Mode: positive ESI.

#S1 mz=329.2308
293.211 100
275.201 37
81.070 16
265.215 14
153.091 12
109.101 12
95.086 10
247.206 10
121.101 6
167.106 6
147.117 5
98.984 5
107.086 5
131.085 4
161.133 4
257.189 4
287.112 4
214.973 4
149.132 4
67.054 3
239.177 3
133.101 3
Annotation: Composition C18H33O5+; not identified further. Retention 347 s.
Peak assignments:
  m/z 293.211 C18H29O3+ (loss of 2 H2O)
  m/z 275.201 C18H27O2+ (loss of 3 H2O)
  m/z 247.206 C17H27O+ (loss of CH6O4)
  m/z 167.106 C10H15O2+ (loss of C8H18O3)
  m/z 161.133 C12H17+ (loss of C6H16O5)
  m/z 153.091 C9H13O2+ (loss of C9H20O3)
  m/z 147.117 C11H15+ (loss of C7H18O5)
  m/z 131.085 C10H11+ (loss of C8H22O5)
  m/z 121.101 C9H13+
  m/z 109.101 C8H13+
  m/z 107.086 C8H11+
  m/z 95.086 C7H11+
  m/z 81.070 C6H9+

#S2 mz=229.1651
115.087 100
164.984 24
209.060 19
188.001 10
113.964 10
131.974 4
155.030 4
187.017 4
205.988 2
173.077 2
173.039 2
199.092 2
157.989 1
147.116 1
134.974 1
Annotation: Composition C10H21N4O2+; not identified further. Retention 348 s.
Peak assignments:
  m/z 115.087 C5H11N2O+ (loss of C5H10N2O)

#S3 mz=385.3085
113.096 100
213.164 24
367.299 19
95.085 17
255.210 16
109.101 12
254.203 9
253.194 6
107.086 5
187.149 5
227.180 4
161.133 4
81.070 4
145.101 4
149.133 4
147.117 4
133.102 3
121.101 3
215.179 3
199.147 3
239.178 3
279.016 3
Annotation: Composition C26H41O2+; not identified further. Likely class: Steroids and steroid derivatives. Retention 349 s.
Peak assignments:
  m/z 367.299 C26H39O+ (loss of H2O)
  m/z 255.210 C19H27+ (loss of C7H14O2)
  m/z 253.194 C19H25+ (loss of C7H16O2)
  m/z 227.180 C17H23+ (loss of C9H18O2)
  m/z 213.164 C16H21+ (loss of C10H20O2)
  m/z 161.133 C12H17+
  m/z 113.096 C7H13O+
  m/z 109.101 C8H13+
  m/z 107.086 C8H11+
  m/z 95.085 C7H11+

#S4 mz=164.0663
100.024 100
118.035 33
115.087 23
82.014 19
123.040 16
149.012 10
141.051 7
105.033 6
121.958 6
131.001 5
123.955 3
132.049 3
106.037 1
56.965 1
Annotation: Unknown. Retention 350 s.

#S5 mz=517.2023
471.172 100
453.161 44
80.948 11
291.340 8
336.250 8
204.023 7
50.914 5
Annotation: Unassigned. Retention 351 s.

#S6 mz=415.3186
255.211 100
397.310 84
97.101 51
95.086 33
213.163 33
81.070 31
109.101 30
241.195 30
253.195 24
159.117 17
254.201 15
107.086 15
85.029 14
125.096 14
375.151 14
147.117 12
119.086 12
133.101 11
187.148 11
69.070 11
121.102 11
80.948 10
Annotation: Composition C27H43O3+; not identified further. Likely class: Steroids and steroid derivatives. Retention 351 s.
Peak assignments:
  m/z 397.310 C27H41O2+ (loss of H2O)
  m/z 255.211 C19H27+ (loss of C8H16O3)
  m/z 253.195 C19H25+ (loss of C8H18O3)
  m/z 241.195 C18H25+ (loss of C9H18O3)
  m/z 213.163 C16H21+
  m/z 187.148 C14H19+
  m/z 159.117 C12H15+
  m/z 147.117 C11H15+
  m/z 133.101 C10H13+
  m/z 125.096 C8H13O+
  m/z 121.102 C9H13+
  m/z 119.086 C9H11+
  m/z 109.101 C8H13+
  m/z 107.086 C8H11+
  m/z 97.101 C7H13+
  m/z 95.086 C7H11+
  m/z 85.029 C4H5O2+
  m/z 81.070 C6H9+
  m/z 69.070 C5H9+

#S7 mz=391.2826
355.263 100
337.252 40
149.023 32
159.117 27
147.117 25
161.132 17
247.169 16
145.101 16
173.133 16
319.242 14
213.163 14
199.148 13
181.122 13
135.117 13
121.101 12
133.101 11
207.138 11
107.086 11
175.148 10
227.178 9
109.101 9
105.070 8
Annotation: C24H39O4+; most likely C24H38O4 as [M+H]+. No structure assigned. Likely class: Steroids and steroid derivatives. Retention 352 s.
Possible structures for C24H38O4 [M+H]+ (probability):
  CC(CCC(=O)O)C1CCC2C3CC(=O)C4CC(O)CCC4(C)C3CCC12C: 9%
  3beta,7beta-Dihydroxychol-5-en-24-oic Acid, CC(CCC(=O)O)C1CCC2C3C(O)C=C4CC(O)CCC4(C)C3CCC12C: 5%
  other: 86%
Peak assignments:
  m/z 355.263 C24H35O2+ (loss of 2 H2O)
  m/z 337.252 C24H33O+ (loss of 3 H2O)
  m/z 319.242 C24H31+ (loss of H8O4)
  m/z 247.169 C16H23O2+ (loss of C8H16O2)
  m/z 213.163 C16H21+ (loss of C8H18O4)
  m/z 207.138 C13H19O2+ (loss of C11H20O2)
  m/z 199.148 C15H19+ (loss of C9H20O4)
  m/z 181.122 C11H17O2+
  m/z 175.148 C13H19+
  m/z 173.133 C13H17+
  m/z 161.132 C12H17+
  m/z 159.117 C12H15+
  m/z 149.023 C8H5O3+
  m/z 147.117 C11H15+
  m/z 145.101 C11H13+
  m/z 135.117 C10H15+
  m/z 133.101 C10H13+
  m/z 121.101 C9H13+
  m/z 109.101 C8H13+
  m/z 107.086 C8H11+
  m/z 105.070 C8H9+

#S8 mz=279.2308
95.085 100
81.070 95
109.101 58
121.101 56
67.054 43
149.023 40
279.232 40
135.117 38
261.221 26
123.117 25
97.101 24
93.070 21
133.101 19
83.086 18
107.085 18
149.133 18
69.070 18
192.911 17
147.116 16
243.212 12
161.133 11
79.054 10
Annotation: Composition C18H31O2+; not identified further. Likely class: Fatty Acyls. Retention 354 s.
Peak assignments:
  m/z 279.232 C18H31O2+ precursor
  m/z 261.221 C18H29O+ (loss of H2O)
  m/z 161.133 C12H17+ (loss of C6H14O2)
  m/z 149.133 C11H17+ (loss of C7H14O2)
  m/z 147.116 C11H15+ (loss of C7H16O2)
  m/z 135.117 C10H15+ (loss of C8H16O2)
  m/z 133.101 C10H13+ (loss of C8H18O2)
  m/z 123.117 C9H15+ (loss of C9H16O2)
  m/z 121.101 C9H13+ (loss of C9H18O2)
  m/z 109.101 C8H13+ (loss of C10H18O2)
  m/z 107.085 C8H11+ (loss of C10H20O2)
  m/z 97.101 C7H13+ (loss of C11H18O2)
  m/z 95.085 C7H11+ (loss of C11H20O2)
  m/z 93.070 C7H9+ (loss of C11H22O2)
  m/z 83.086 C6H11+ (loss of C12H20O2)
  m/z 81.070 C6H9+ (loss of C12H22O2)
  m/z 79.054 C6H7+
  m/z 69.070 C5H9+
  m/z 67.054 C5H7+

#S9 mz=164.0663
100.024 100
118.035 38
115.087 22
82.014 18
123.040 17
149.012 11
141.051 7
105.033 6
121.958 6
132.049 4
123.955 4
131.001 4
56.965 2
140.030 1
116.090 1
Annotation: No confident match or formula. Retention 355 s.

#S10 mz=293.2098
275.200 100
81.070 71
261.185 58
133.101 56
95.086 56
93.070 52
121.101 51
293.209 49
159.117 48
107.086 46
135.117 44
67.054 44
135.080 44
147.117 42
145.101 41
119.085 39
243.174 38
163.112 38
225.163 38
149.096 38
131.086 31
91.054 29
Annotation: Composition C18H29O3+; not identified further. Retention 357 s.
Peak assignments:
  m/z 293.209 C18H29O3+ precursor
  m/z 275.200 C18H27O2+ (loss of H2O)
  m/z 261.185 C17H25O2+ (loss of CH4O)
  m/z 243.174 C17H23O+ (loss of CH6O2)
  m/z 225.163 C17H21+ (loss of CH8O3)
  m/z 163.112 C11H15O+ (loss of C7H14O2)
  m/z 159.117 C12H15+ (loss of C6H14O3)
  m/z 149.096 C10H13O+ (loss of C8H16O2)
  m/z 147.117 C11H15+ (loss of C7H14O3)
  m/z 145.101 C11H13+ (loss of C7H16O3)
  m/z 135.117 C10H15+ (loss of C8H14O3)
  m/z 135.080 C9H11O+ (loss of C9H18O2)
  m/z 133.101 C10H13+ (loss of C8H16O3)
  m/z 131.086 C10H11+ (loss of C8H18O3)
  m/z 121.101 C9H13+ (loss of C9H16O3)
  m/z 119.085 C9H11+ (loss of C9H18O3)
  m/z 107.086 C8H11+ (loss of C10H18O3)
  m/z 95.086 C7H11+ (loss of C11H18O3)
  m/z 93.070 C7H9+
  m/z 91.054 C7H7+
  m/z 81.070 C6H9+
  m/z 67.054 C5H7+

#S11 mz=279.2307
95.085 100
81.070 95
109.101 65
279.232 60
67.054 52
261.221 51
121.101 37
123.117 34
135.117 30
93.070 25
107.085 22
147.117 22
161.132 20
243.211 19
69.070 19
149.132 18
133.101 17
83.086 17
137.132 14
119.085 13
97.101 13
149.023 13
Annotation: Composition C18H31O2+; not identified further. Likely class: Fatty Acyls. Retention 359 s.
Peak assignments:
  m/z 279.232 C18H31O2+ precursor
  m/z 261.221 C18H29O+ (loss of H2O)
  m/z 243.211 C18H27+ (loss of 2 H2O)
  m/z 161.132 C12H17+ (loss of C6H14O2)
  m/z 149.132 C11H17+ (loss of C7H14O2)
  m/z 147.117 C11H15+ (loss of C7H16O2)
  m/z 137.132 C10H17+ (loss of C8H14O2)
  m/z 135.117 C10H15+ (loss of C8H16O2)
  m/z 133.101 C10H13+ (loss of C8H18O2)
  m/z 123.117 C9H15+ (loss of C9H16O2)
  m/z 121.101 C9H13+ (loss of C9H18O2)
  m/z 119.085 C9H11+ (loss of C9H20O2)
  m/z 109.101 C8H13+ (loss of C10H18O2)
  m/z 107.085 C8H11+ (loss of C10H20O2)
  m/z 97.101 C7H13+ (loss of C11H18O2)
  m/z 95.085 C7H11+ (loss of C11H20O2)
  m/z 93.070 C7H9+ (loss of C11H22O2)
  m/z 83.086 C6H11+ (loss of C12H20O2)
  m/z 81.070 C6H9+ (loss of C12H22O2)
  m/z 69.070 C5H9+
  m/z 67.054 C5H7+

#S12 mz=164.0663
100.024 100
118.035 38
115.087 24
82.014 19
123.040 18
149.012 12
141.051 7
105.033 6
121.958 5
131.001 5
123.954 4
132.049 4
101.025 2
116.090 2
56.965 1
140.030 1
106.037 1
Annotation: No annotation. Retention 362 s.

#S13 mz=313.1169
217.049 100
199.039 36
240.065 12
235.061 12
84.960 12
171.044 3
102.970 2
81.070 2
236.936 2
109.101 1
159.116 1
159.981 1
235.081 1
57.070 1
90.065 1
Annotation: Level 4: C17H16N2O4 | [M+H]+. Retention 363 s.
Peak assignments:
  m/z 240.065 C14H10NO3+ (loss of C3H7NO)
  m/z 217.049 C12H9O4+ (loss of C5H8N2)
  m/z 199.039 C12H7O3+ (loss of C5H10N2O)

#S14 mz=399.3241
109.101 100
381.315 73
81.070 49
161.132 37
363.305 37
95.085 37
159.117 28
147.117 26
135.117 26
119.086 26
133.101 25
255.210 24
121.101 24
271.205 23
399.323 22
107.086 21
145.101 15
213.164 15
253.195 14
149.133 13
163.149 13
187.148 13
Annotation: Composition C27H43O2+; not identified further. Likely class: Steroids and steroid derivatives. Retention 366 s.
Peak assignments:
  m/z 399.323 C27H43O2+ precursor
  m/z 381.315 C27H41O+ (loss of H2O)
  m/z 363.305 C27H39+ (loss of 2 H2O)
  m/z 271.205 C19H27O+ (loss of C8H16O)
  m/z 255.210 C19H27+ (loss of C8H16O2)
  m/z 253.195 C19H25+ (loss of C8H18O2)
  m/z 213.164 C16H21+ (loss of C11H22O2)
  m/z 187.148 C14H19+
  m/z 163.149 C12H19+
  m/z 161.132 C12H17+
  m/z 159.117 C12H15+
  m/z 149.133 C11H17+
  m/z 147.117 C11H15+
  m/z 145.101 C11H13+
  m/z 135.117 C10H15+
  m/z 133.101 C10H13+
  m/z 121.101 C9H13+
  m/z 119.086 C9H11+
  m/z 109.101 C8H13+
  m/z 107.086 C8H11+
  m/z 95.085 C7H11+
  m/z 81.070 C6H9+

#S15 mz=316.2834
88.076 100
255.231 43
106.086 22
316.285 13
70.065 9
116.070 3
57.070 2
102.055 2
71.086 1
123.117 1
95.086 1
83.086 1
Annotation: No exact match. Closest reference: Lauryl diethanolamide, CCCCCCCCCCCC(=O)N(CCO)CCO ([M+H]+ 288.2533), shifted by +28.0313 (+C2H4). That gives C18H37NO3 ([M+H]+). Probably C2H4 more (chain two carbons longer, or two methyls); the site is not known. Treat the relationship as a lead only. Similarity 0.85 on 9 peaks. Retention 366 s.
Peak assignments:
  m/z 316.285 C18H38NO3+ precursor
  m/z 255.231 C16H31O2+ (loss of C2H7NO)
  m/z 123.117 C9H15+ (loss of C9H23NO3)
  m/z 106.086 C4H12NO2+
  m/z 95.086 C7H11+
  m/z 88.076 C4H10NO+
  m/z 83.086 C6H11+
  m/z 71.086 C5H11+
  m/z 70.065 C4H8N+
  m/z 57.070 C4H9+

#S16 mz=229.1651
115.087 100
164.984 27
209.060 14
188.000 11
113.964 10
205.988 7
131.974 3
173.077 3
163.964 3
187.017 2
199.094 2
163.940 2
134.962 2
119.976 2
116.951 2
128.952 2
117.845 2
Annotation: Composition C10H21N4O2+; not identified further. Retention 368 s.
Peak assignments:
  m/z 115.087 C5H11N2O+ (loss of C5H10N2O)

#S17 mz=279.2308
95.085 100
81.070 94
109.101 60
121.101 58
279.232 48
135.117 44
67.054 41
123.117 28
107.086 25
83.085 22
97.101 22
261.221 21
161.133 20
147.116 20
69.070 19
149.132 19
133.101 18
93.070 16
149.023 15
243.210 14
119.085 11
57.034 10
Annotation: Composition C18H31O2+; not identified further. Likely class: Fatty Acyls. Retention 369 s.
Peak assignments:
  m/z 279.232 C18H31O2+ precursor
  m/z 261.221 C18H29O+ (loss of H2O)
  m/z 243.210 C18H27+ (loss of 2 H2O)
  m/z 161.133 C12H17+ (loss of C6H14O2)
  m/z 149.132 C11H17+ (loss of C7H14O2)
  m/z 147.116 C11H15+ (loss of C7H16O2)
  m/z 135.117 C10H15+ (loss of C8H16O2)
  m/z 133.101 C10H13+ (loss of C8H18O2)
  m/z 123.117 C9H15+ (loss of C9H16O2)
  m/z 121.101 C9H13+ (loss of C9H18O2)
  m/z 119.085 C9H11+ (loss of C9H20O2)
  m/z 109.101 C8H13+ (loss of C10H18O2)
  m/z 107.086 C8H11+ (loss of C10H20O2)
  m/z 97.101 C7H13+ (loss of C11H18O2)
  m/z 95.085 C7H11+ (loss of C11H20O2)
  m/z 93.070 C7H9+ (loss of C11H22O2)
  m/z 83.085 C6H11+ (loss of C12H20O2)
  m/z 81.070 C6H9+ (loss of C12H22O2)
  m/z 69.070 C5H9+
  m/z 67.054 C5H7+
  m/z 57.034 C3H5O+

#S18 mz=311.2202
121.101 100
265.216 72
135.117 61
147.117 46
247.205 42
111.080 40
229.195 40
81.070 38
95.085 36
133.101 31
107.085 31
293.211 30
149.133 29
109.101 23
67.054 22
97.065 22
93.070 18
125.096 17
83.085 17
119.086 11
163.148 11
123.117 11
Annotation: Composition C18H31O4+; not identified further. Retention 369 s.
Peak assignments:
  m/z 293.211 C18H29O3+ (loss of H2O)
  m/z 265.216 C17H29O2+ (loss of CH2O2)
  m/z 247.205 C17H27O+ (loss of CH2O2 + H2O)
  m/z 229.195 C17H25+ (loss of CH6O4)
  m/z 163.148 C12H19+ (loss of C6H12O4)
  m/z 149.133 C11H17+ (loss of C7H14O4)
  m/z 147.117 C11H15+ (loss of C7H16O4)
  m/z 135.117 C10H15+ (loss of C8H16O4)
  m/z 133.101 C10H13+ (loss of C8H18O4)
  m/z 125.096 C8H13O+ (loss of C10H18O3)
  m/z 123.117 C9H15+ (loss of C9H16O4)
  m/z 121.101 C9H13+ (loss of C9H18O4)
  m/z 119.086 C9H11+ (loss of C9H20O4)
  m/z 111.080 C7H11O+
  m/z 109.101 C8H13+
  m/z 107.085 C8H11+
  m/z 97.065 C6H9O+
  m/z 95.085 C7H11+
  m/z 93.070 C7H9+
  m/z 83.085 C6H11+
  m/z 81.070 C6H9+
  m/z 67.054 C5H7+

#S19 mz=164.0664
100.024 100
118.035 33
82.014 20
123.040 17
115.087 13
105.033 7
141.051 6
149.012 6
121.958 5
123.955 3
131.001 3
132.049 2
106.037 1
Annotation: No annotation. Retention 372 s.

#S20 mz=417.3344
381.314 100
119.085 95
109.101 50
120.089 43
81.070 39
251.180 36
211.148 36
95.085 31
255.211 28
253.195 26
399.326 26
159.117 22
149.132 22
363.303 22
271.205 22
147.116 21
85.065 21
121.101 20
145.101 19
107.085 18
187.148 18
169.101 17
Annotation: Composition C27H45O3+; not identified further. Likely class: Steroids and steroid derivatives. Retention 377 s.
Peak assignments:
  m/z 399.326 C27H43O2+ (loss of H2O)
  m/z 381.314 C27H41O+ (loss of 2 H2O)
  m/z 271.205 C19H27O+ (loss of C8H18O2)
  m/z 255.211 C19H27+ (loss of C8H18O3)
  m/z 211.148 C16H19+
  m/z 187.148 C14H19+
  m/z 169.101 C13H13+
  m/z 159.117 C12H15+
  m/z 149.132 C11H17+
  m/z 147.116 C11H15+
  m/z 145.101 C11H13+
  m/z 121.101 C9H13+
  m/z 119.085 C9H11+
  m/z 109.101 C8H13+
  m/z 107.085 C8H11+
  m/z 95.085 C7H11+
  m/z 85.065 C5H9O+
  m/z 81.070 C6H9+

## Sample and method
Organism: Varecia variegata
Mass spectrometer: Q Exactive
Preparation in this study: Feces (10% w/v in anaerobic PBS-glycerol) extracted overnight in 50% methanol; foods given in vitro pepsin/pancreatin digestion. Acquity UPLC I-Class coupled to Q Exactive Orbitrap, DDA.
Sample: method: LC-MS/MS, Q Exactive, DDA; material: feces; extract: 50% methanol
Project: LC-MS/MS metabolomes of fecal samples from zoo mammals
Keywords: Feces
